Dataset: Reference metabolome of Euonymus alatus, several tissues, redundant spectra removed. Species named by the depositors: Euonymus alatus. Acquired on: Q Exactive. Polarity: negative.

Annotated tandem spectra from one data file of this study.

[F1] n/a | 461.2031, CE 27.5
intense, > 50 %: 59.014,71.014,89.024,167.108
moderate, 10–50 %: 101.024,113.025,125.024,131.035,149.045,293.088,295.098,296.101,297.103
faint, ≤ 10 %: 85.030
Ion C21H33O11-, likely [M-H]- of C21H34O11; structure open.
Peak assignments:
293.088 = C11H17O9-
167.108 = C10H15O2-
149.045 = C5H9O5-
131.035 = C5H7O4-
125.024 = C6H5O3-
113.025 = C5H5O3-
101.024 = C4H5O3-
89.024 = C3H5O3-
85.030 = C4H5O2-
71.014 = C3H3O2-
59.014 = C2H3O2-

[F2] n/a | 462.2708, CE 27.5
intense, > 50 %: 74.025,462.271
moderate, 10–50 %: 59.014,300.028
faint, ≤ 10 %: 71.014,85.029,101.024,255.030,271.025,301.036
Ion C22H40NO9-, likely [M-H]- of C22H41NO9; structure open. Class: Fatty Acyls.
Peak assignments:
462.271 = precursor
101.024 = C4H5O3-
85.029 = C4H5O2-
74.025 = C2H4NO2-
71.014 = C3H3O2-
59.014 = C2H3O2-
Chance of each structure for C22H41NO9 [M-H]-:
O=C(O)CNC(=O)CCCCCCCCCCCCCOC1OC(CO)C(O)C(O)C1O (in silico) (0.18)
not listed (0.82)

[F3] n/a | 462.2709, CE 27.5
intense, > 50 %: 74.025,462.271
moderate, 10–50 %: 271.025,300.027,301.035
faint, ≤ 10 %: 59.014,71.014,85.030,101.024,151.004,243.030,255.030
Ion C22H40NO9-, likely [M-H]- of C22H41NO9; structure open. Class: Fatty Acyls.
Peak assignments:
462.271 = precursor
101.024 = C4H5O3-
85.030 = C4H5O2-
74.025 = C2H4NO2-
71.014 = C3H3O2-
59.014 = C2H3O2-
Chance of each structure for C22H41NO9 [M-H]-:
O=C(O)CNC(=O)CCCCCCCCCCCCCOC1OC(CO)C(O)C(O)C1O (in silico) (0.18)
not listed (0.82)

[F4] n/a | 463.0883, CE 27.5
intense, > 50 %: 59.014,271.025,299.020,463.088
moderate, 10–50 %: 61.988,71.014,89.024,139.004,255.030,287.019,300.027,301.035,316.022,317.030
Ion formula C21H19O12-; adduct and structure open. Class: Flavonoids.
Peak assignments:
463.088 = precursor
89.024 = C3H5O3-
71.014 = C3H3O2-
59.014 = C2H3O2-

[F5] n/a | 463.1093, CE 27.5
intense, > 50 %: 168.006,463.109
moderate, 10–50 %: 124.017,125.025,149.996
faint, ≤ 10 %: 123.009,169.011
Ion C18H23O14-, likely [M-H]- of C18H24O14; structure open. Class: Benzene and substituted derivatives.
Peak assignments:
463.109 = precursor
168.006 = C7H4O5-•
125.025 = C6H5O3-
124.017 = C6H4O3-•

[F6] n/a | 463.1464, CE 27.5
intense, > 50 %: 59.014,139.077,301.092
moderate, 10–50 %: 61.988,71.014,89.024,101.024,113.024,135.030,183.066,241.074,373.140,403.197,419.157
Ion formula C19H27O13-; adduct and structure open.
Peak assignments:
419.157 = C18H27O11- (loss of CO2)
183.066 = C9H11O4-
139.077 = C8H11O2-
135.030 = C4H7O5-
113.024 = C5H5O3-
101.024 = C4H5O3-
89.024 = C3H5O3-
71.014 = C3H3O2-
59.014 = C2H3O2-

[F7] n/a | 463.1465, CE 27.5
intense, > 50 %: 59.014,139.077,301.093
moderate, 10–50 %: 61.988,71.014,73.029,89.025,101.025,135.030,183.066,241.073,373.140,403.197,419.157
Ion formula C19H27O13-; adduct and structure open.
Peak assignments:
419.157 = C18H27O11- (loss of CO2)
301.093 = C13H17O8-
241.073 = C11H13O6-
183.066 = C9H11O4-
139.077 = C8H11O2-
135.030 = C4H7O5-
101.025 = C4H5O3-
89.025 = C3H5O3-
73.029 = C3H5O2-
71.014 = C3H3O2-
59.014 = C2H3O2-

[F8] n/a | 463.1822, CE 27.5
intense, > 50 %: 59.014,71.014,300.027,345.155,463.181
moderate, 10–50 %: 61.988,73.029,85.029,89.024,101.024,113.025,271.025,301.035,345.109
Ion formula C20H31O12-; adduct and structure open.
Peak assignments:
463.181 = precursor
113.025 = C5H5O3-
101.024 = C4H5O3-
89.024 = C3H5O3-
85.029 = C4H5O2-
73.029 = C3H5O2-
71.014 = C3H3O2-
59.014 = C2H3O2-

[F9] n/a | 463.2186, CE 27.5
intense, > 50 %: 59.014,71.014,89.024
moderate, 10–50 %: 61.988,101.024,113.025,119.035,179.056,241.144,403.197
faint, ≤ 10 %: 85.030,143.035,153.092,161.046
Ion formula C21H35O11-; adduct and structure open. Class: Prenol lipids.
Peak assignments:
403.197 = C19H31O9- (loss of C2H4O2)
241.144 = C13H21O4-
179.056 = C6H11O6-
161.046 = C6H9O5-
153.092 = C9H13O2-
143.035 = C6H7O4-
119.035 = C4H7O4-
113.025 = C5H5O3-
101.024 = C4H5O3-
89.024 = C3H5O3-
85.030 = C4H5O2-
71.014 = C3H3O2-
59.014 = C2H3O2-

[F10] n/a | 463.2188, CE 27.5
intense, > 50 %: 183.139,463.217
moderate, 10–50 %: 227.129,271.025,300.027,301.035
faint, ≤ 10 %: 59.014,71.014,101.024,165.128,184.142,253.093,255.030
Ion C21H35O11-, likely [M-H]- of C21H36O11; structure open.
Peak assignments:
463.217 = precursor
253.093 = C9H17O8-
227.129 = C12H19O4-
183.139 = C11H19O2-
165.128 = C11H17O-
101.024 = C4H5O3-
71.014 = C3H3O2-
59.014 = C2H3O2-

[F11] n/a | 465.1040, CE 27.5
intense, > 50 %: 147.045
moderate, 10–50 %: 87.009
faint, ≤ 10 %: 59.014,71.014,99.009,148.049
Ion formula probably C21H21O12-.
Peak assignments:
147.045 = C9H7O2-
99.009 = C4H3O3-
87.009 = C3H3O3-
71.014 = C3H3O2-
59.014 = C2H3O2-

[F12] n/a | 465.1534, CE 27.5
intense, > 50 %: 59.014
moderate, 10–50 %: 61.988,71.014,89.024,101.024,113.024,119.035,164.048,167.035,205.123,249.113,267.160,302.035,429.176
Ion formula C20H30ClO10-; adduct and structure open.
Peak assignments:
249.113 = C14H17O4-
205.123 = C13H17O2-
167.035 = C8H7O4-
164.048 = C9H8O3-•
119.035 = C4H7O4-
113.024 = C5H5O3-
101.024 = C4H5O3-
89.024 = C3H5O3-
71.014 = C3H3O2-
59.014 = C2H3O2-

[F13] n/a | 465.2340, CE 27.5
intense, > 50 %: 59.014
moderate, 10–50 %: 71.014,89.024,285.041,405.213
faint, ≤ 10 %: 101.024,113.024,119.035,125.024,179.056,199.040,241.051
Level 3: related to the [M+HCOO]- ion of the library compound, CC(O)C=CC1(O)C(C)C(OC2OC(CO)C(O)C(O)C2O)C(O)CC1(C)C, with +CH2 (+14.0157 Da). Likely C20H36O9, observed as [M+HCOO]-. The formula is firmer than the structure.
Peak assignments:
405.213 = C19H33O9- (loss of C2H4O2)
179.056 = C6H11O6-
119.035 = C4H7O4-
113.024 = C5H5O3-
101.024 = C4H5O3-
89.024 = C3H5O3-
71.014 = C3H3O2-
59.014 = C2H3O2-

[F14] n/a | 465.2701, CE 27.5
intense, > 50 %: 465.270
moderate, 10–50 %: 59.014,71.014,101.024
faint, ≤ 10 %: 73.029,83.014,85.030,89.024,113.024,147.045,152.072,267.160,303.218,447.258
Ion C22H41O10-, likely [M-H]- of C22H42O10; structure open.
Peak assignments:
465.270 = precursor
303.218 = C16H31O5-
147.045 = C9H7O2-
113.024 = C5H5O3-
101.024 = C4H5O3-
89.024 = C3H5O3-
85.030 = C4H5O2-
83.014 = C4H3O2-
73.029 = C3H5O2-
71.014 = C3H3O2-
59.014 = C2H3O2-

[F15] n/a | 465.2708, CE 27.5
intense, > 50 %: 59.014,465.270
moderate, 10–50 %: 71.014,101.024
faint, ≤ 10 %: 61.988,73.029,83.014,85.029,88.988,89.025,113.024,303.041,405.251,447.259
Ion formula C22H41O10-; adduct and structure open.
Peak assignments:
465.270 = precursor
405.251 = C20H37O8- (loss of C2H4O2)
113.024 = C5H5O3-
101.024 = C4H5O3-
89.025 = C3H5O3-
88.988 = C2HO4-
85.029 = C4H5O2-
83.014 = C4H3O2-
73.029 = C3H5O2-
71.014 = C3H3O2-
59.014 = C2H3O2-

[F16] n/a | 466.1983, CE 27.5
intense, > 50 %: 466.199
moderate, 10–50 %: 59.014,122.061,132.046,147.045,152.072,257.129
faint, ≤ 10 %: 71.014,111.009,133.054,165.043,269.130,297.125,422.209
Ion formula C25H28N3O6-; adduct and structure open.
Peak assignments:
466.199 = precursor
422.209 = C24H28N3O4- (loss of CO2)
297.125 = C17H17N2O3-
269.130 = C16H17N2O2-
257.129 = C15H17N2O2-
165.043 = C8H7NO3-•
152.072 = C8H10NO2-
147.045 = C9H7O2-
133.054 = C8H7NO-•
132.046 = C8H6NO-
122.061 = C7H8NO-
111.009 = C5H3O3-
71.014 = C3H3O2-
59.014 = C2H3O2-

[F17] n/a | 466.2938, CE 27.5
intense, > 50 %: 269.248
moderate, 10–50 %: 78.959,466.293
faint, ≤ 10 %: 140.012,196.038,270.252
lysophosphatidylethanolamine; LPE 17:0; C22H46NO7P; [M-H]-. The spectrum gives chain length, not branching or attachment site.
Peak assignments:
466.293 = precursor
269.248 = C17H33O2-
196.038 = C5H11NO5P-
140.012 = C2H7NO4P-
78.959 = O3P-

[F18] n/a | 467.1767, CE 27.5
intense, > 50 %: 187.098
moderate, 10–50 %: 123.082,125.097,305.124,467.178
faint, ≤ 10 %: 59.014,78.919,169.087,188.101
Ion C19H31O13-, likely [M-H]- of C19H32O13; structure open.
Peak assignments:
467.178 = precursor
305.124 = C13H21O8-
187.098 = C9H15O4-
169.087 = C9H13O3-
125.097 = C8H13O-
123.082 = C8H11O-
59.014 = C2H3O2-

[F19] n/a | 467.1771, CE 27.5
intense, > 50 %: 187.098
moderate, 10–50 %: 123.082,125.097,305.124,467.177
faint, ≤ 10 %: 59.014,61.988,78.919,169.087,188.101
Ion C19H31O13-, likely [M-H]- of C19H32O13; structure open.
Peak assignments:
467.177 = precursor
305.124 = C13H21O8-
187.098 = C9H15O4-
169.087 = C9H13O3-
125.097 = C8H13O-
123.082 = C8H11O-
59.014 = C2H3O2-

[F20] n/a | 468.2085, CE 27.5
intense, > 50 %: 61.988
Formula only (level 4): ion C19H34NO12-; adduct uncertain.
